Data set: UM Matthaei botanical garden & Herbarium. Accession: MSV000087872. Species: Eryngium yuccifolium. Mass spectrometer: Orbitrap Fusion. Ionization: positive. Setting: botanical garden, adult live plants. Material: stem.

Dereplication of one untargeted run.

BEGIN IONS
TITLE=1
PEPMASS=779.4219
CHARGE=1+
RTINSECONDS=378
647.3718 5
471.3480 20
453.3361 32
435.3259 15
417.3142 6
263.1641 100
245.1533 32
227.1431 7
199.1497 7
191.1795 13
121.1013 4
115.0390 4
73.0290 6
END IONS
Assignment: Unknown.

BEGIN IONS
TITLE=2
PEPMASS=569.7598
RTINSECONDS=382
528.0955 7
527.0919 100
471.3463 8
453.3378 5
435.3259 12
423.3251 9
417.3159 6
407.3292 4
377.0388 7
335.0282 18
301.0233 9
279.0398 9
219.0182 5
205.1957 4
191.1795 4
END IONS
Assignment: No annotation.

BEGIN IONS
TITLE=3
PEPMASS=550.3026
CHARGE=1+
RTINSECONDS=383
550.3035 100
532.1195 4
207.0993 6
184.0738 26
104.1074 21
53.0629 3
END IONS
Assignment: Not annotated.

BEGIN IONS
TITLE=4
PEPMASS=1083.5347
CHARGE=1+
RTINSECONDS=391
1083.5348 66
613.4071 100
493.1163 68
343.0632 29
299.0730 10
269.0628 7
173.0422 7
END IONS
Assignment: Main product ions: 613.4071 C35H58NaO7+, 493.1163 C17H26NaO15+, 343.0632 C12H16NaO10+, 299.0730 C11H16NaO8+, 269.0628 C10H14NaO7+, 173.0422 C5H10NaO5+. C52H84NaO22+; most likely C52H84O22 as [M+Na]+. No structure assigned. Likely class: Prenol lipids. (p = 0.99)

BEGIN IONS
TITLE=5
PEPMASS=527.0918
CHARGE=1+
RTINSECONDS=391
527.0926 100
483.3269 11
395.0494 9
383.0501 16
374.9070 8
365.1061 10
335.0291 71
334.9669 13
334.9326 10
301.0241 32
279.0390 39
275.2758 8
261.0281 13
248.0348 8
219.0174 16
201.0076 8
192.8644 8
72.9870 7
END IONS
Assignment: Unknown.

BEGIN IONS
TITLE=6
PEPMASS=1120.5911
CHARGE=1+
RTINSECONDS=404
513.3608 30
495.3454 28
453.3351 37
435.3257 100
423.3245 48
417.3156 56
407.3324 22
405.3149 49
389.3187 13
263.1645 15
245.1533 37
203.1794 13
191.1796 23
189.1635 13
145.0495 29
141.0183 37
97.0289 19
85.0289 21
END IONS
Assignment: Fragments: 435.3257 C30H43O2+, 417.3156 C30H41O+. Ion formula C54H90NO23+; adduct and structure open. Likely class: Prenol lipids. (p = 0.99)

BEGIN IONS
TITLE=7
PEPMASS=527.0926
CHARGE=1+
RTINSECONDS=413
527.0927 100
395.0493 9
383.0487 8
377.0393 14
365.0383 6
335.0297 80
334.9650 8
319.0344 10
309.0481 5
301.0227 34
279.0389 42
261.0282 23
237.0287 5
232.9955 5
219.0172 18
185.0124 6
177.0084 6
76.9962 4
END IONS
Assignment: No annotation.

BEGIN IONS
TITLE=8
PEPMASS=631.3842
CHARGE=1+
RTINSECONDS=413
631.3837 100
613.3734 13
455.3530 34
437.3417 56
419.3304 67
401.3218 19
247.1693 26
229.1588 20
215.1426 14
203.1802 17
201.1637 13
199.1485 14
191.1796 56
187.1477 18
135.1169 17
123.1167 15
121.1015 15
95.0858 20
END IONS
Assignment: Fragment formulas: 455.3530 C30H47O3+, 437.3417 C30H45O2+, 419.3304 C30H43O+, 247.1693 C16H23O2+, 191.1796 C14H23+, 95.0858 C7H11+. Ion formula C36H55O9+; adduct and structure open. (p = 0.99)

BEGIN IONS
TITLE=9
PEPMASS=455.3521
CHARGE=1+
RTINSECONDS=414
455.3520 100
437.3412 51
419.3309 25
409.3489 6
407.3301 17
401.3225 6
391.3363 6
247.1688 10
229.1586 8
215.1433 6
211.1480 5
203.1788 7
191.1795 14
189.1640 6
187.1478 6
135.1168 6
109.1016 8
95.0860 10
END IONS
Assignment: Fragments: 437.3412 C30H45O2+, 419.3309 C30H43O+, 407.3301 C29H43O+, 247.1688 C16H23O2+, 191.1795 C14H23+, 95.0860 C7H11+. Ion formula C30H47O3+; adduct and structure open. Likely class: Prenol lipids. (p = 1.00) Co-elutes with 8, which gives this ion as a fragment: possibly formed in the source.

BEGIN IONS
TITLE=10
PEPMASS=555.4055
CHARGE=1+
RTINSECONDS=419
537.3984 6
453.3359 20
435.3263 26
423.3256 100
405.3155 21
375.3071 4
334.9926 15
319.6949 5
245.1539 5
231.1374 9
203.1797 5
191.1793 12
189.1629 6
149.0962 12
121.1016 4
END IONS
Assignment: Fragment formulas: 435.3263 C30H43O2+, 423.3256 C29H43O2+, 405.3155 C29H41O+. Ion formula C35H55O5+; adduct and structure open. (p = 0.96)

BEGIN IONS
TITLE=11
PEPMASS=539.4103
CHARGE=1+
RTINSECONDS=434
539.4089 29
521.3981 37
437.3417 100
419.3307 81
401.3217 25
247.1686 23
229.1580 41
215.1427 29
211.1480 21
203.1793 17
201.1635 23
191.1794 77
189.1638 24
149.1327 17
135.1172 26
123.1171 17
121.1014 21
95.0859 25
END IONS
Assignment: Peaks explained: 437.3417 C30H45O2+, 419.3307 C30H43O+, 229.1580 C16H21O+, 191.1794 C14H23+. Ion formula C35H55O4+; adduct and structure open. (p = 1.00)

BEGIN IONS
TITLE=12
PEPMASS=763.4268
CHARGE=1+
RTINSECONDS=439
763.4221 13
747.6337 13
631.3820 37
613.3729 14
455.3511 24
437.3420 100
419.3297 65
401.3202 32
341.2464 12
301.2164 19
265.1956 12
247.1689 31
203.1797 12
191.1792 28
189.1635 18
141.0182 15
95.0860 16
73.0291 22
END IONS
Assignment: Main product ions: 631.3820 C36H55O9+, 437.3420 C30H45O2+, 419.3297 C30H43O+, 401.3202 C30H41+. Ion formula C41H63O13+; adduct and structure open. (p = 0.96)

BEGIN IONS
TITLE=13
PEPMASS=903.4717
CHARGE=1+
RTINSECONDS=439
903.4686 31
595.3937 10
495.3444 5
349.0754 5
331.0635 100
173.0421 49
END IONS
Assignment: Main product ions: 495.3444 C30H48NaO4+, 331.0635 C11H16NaO10+, 173.0421 C5H10NaO5+. C46H72NaO16+; most likely C46H72O16 as [M+Na]+. No structure assigned. Likely class: Prenol lipids. (p = 0.98).
Possible structures for C46H72O16 [M+Na]+ (probability): CC=C(C)C(=O)OC1CC(C)(C)CC2C3=CCC4C5(C)CCC(OC6OC(C(=O)O)C(O)C(OC7OCC(O)C(O)C7O)C6O)C(C)(C)C5CCC4(C)C3(C)C(O)C(O)C12CO (in silico) (13%); not listed (87%)

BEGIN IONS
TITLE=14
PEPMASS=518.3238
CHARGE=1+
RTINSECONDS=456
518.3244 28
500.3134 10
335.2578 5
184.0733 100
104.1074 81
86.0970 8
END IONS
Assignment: Fragments: 500.3134 C26H47NO6P+, 335.2578 C21H35O3+, 184.0733 C5H15NO4P+, 104.1074 C5H14NO+, 86.0970 C5H12N+. Fragments are those of a lysophosphatidylcholine. Mass fits LPC 18:3, C26H48NO7P, as [M+H]+. The chain is known only by its carbons and double bonds.

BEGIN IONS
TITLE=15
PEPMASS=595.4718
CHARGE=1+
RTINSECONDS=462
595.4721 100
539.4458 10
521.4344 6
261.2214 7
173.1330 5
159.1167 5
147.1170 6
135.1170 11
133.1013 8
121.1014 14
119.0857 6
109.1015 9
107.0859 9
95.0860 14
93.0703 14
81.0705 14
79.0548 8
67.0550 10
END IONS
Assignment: Main product ions: 95.0860 C7H11+, 93.0703 C7H9+, 81.0705 C6H9+, 67.0550 C5H7+. Ion formula C39H63O4+; adduct and structure open. Likely class: Glycerolipids. (p = 1.00)

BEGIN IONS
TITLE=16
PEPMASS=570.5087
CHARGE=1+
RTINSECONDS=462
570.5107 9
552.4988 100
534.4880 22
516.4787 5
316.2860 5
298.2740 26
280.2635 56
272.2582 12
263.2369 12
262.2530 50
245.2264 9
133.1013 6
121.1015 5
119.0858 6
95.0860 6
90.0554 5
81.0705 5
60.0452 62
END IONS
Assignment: Assigned ions: 552.4988 C34H66NO4+, 280.2635 C18H34NO+, 60.0452 C2H6NO+. Ion formula C34H68NO5+; adduct and structure open. (p = 1.00)

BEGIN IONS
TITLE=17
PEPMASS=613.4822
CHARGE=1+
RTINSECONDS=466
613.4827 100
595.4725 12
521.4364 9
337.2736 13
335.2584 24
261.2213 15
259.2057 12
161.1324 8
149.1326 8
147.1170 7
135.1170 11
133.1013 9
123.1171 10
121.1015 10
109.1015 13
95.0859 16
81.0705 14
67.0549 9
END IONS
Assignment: Assigned ions: 337.2736 C21H37O3+, 335.2584 C21H35O3+, 261.2213 C18H29O+, 109.1015 C8H13+, 95.0859 C7H11+, 81.0705 C6H9+. Ion formula C39H65O5+; adduct and structure open. Likely class: Glycerolipids. (p = 1.00)

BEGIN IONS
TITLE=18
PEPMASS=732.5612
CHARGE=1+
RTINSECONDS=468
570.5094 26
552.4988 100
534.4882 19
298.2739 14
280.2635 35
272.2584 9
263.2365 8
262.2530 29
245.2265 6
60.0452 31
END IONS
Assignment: Fragment formulas: 570.5094 C34H68NO5+, 552.4988 C34H66NO4+, 534.4882 C34H64NO3+, 280.2635 C18H34NO+, 262.2530 C18H32N+, 60.0452 C2H6NO+. C40H78NO10+; most likely C40H77NO10 as [M+H]+. No structure assigned. Likely class: Sphingolipids. (p = 0.99)

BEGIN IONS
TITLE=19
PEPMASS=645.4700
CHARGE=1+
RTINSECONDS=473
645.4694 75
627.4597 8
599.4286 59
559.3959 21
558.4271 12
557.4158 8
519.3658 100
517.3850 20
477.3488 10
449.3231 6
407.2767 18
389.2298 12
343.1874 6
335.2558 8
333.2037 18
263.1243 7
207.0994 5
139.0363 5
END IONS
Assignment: Peaks explained: 599.4286 C35H60NaO6+, 559.3959 C32H56NaO6+, 517.3850 C30H54NaO5+, 333.2037 C18H30NaO4+. C37H66NaO7+; most likely C37H66O7 as [M+Na]+. No structure assigned. (p = 0.91)

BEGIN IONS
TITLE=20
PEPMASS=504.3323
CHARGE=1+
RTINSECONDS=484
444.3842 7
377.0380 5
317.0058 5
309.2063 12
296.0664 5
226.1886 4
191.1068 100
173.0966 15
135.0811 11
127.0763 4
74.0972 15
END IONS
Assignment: Peaks explained: 309.2063 C18H29O4+, 191.1068 C12H15O2+, 173.0966 C12H13O+. C29H46NO6+; most likely C29H42O6 as [M+NH4]+. No structure assigned. Likely class: Benzene and substituted derivatives. (p = 0.95)

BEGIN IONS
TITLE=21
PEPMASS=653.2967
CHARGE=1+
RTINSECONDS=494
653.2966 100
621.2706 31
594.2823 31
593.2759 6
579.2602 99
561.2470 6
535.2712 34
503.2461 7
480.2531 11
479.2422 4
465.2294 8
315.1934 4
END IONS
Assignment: Fragments: 621.2706 C36H37N4O6+, 579.2602 C34H35N4O5+, 480.2531 C32H34NO3+. C37H41N4O7+; most likely C37H40N4O7 as [M+H]+. No structure assigned. Likely class: Tetrapyrroles and derivatives. (p = 0.95).
Possible structures for C37H40N4O7 [M+H]+ (probability): C=Cc1c(C)c2cc3nc(c4c5nc(cc6[nH]c(cc1[nH]2)c(C)c6CC)C(C)=C5C(=O)OC4(OC)C(=O)OC)C(CCC(=O)OC)C3C (30%); C=Cc1c2[nH]c(c1C)C=C1N=C(C(=C(O)C(=O)OC)C3=NC(=CC4=NC(=C2)C(C)=C4CC)C(C)=C3C(=O)OC)C(CCC(=O)OC)C1C (24%); CCC1=C(C=O)c2cc3[nH]c(cc4nc(c5c6[nH]c(cc1n2)c(C)c6C(=O)C5(OC)C(=O)OC)C(CCC(=O)OC)C4C)c(C)c3CC (in silico) (3%); not listed (43%)

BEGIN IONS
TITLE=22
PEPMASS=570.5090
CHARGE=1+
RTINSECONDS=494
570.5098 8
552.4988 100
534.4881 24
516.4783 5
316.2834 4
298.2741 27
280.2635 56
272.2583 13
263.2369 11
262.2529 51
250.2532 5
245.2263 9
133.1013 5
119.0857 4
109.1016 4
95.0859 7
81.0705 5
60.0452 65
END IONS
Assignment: Peaks explained: 552.4988 C34H66NO4+, 60.0452 C2H6NO+. Ion formula C34H68NO5+; adduct and structure open. (p = 1.00)

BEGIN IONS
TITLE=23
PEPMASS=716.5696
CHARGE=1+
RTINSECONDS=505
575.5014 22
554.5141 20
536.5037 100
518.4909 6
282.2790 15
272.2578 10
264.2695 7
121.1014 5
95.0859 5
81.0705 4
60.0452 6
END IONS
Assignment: Peaks explained: 554.5141 C34H68NO4+, 536.5037 C34H66NO3+. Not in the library, but it fragments like HexCer 34:0;O4 offset by -18.0106 = -H2O. Ion formula C40H78NO9+. The link is tentative.
